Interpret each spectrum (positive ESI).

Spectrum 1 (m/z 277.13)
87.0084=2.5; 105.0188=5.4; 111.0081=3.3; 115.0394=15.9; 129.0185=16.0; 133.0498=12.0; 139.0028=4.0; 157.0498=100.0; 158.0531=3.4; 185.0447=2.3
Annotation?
[M+H]+, C12H20O7, CCOC(=O)CC(O)(CC(=O)OCC)C(=O)OCC, Triethyl citrate [level 2]. Belongs to Carboxylic acids and derivatives. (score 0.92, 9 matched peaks). It comes off at 0.0 min.
Annotated peaks: 157.0498 C7H9O4+ (loss of C5H12O3); 133.0498 C5H9O4+ (loss of C7H12O3); 129.0185 C5H5O4+ (loss of C7H16O3); 115.0394 C5H7O3+ (loss of C7H14O4); 111.0081 C5H3O3+ (loss of C7H18O4); 105.0188 C3H5O4+ (loss of C9H16O3); 87.0084 C3H3O3+ (loss of C9H18O4)

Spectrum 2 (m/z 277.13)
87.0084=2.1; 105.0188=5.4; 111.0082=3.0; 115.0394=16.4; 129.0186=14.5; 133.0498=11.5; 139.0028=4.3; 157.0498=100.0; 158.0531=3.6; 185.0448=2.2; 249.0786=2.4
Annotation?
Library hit: Triethyl citrate; C12H20O7; [M+H]+; CCOC(=O)CC(O)(CC(=O)OCC)C(=O)OCC. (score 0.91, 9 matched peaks). It comes off at 0.4 min.
Annotated peaks: 157.0498 C7H9O4+ (loss of C5H12O3); 133.0498 C5H9O4+ (loss of C7H12O3); 129.0186 C5H5O4+ (loss of C7H16O3); 115.0394 C5H7O3+ (loss of C7H14O4); 111.0082 C5H3O3+ (loss of C7H18O4); 105.0188 C3H5O4+ (loss of C9H16O3); 87.0084 C3H3O3+ (loss of C9H18O4)

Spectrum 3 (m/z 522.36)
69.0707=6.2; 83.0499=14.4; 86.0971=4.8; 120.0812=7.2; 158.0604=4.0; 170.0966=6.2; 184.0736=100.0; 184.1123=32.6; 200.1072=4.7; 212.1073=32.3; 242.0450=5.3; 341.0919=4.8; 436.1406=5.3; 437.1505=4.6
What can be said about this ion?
Level 3: LPC 18:1 | C26H52NO7P | [M+H]+. Double-bond position and branching are not determined. It comes off at 42.7 min.
Annotated peaks: 212.1073 C14H14NO+; 200.1072 C13H14NO+; 184.1123 C13H14N+; 184.0736 C5H15NO4P+; 170.0966 C12H12N+; 120.0812 C8H10N+; 86.0971 C5H12N+; 83.0499 C5H7O+; 69.0707 C5H9+

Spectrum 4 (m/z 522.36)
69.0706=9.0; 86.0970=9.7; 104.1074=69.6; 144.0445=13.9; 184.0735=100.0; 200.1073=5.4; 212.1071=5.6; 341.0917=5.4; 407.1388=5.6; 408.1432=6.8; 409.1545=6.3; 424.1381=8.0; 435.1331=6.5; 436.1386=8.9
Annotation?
Lipid: LPC 18:1 (C26H52NO7P, [M+H]+). Double-bond position and branching are not determined. It comes off at 43.4 min.
Annotated peaks: 212.1071 C14H14NO+; 200.1073 C13H14NO+; 184.0735 C5H15NO4P+; 144.0445 C9H6NO+; 104.1074 C5H14NO+; 86.0970 C5H12N+; 69.0706 C5H9+

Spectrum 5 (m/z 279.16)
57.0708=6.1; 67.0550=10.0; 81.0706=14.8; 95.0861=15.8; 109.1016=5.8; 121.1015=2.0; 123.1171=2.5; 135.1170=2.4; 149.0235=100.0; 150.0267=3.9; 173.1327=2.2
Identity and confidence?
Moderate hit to Dibutyl phthalate, CCCCOC(=O)c1ccccc1C(=O)OCCCC; C16H22O4 as [M+H]+. The formula is firmer than the structure. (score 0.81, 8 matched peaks). It comes off at 43.7 min.
Annotated peaks: 149.0235 C8H5O3+ (loss of C8H18O); 135.1170 C10H15+ (loss of C6H8O4); 123.1171 C9H15+ (loss of C7H8O4); 121.1015 C9H13+ (loss of C7H10O4); 109.1016 C8H13+ (loss of C8H10O4); 95.0861 C7H11+ (loss of C9H12O4); 81.0706 C6H9+ (loss of C10H14O4); 67.0550 C5H7+; 57.0708 C4H9+

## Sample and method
Source: Aspergillus terreus
Instrument: Q Exactive
Project: FAC-MS A terreus
Keywords: FAC-MS
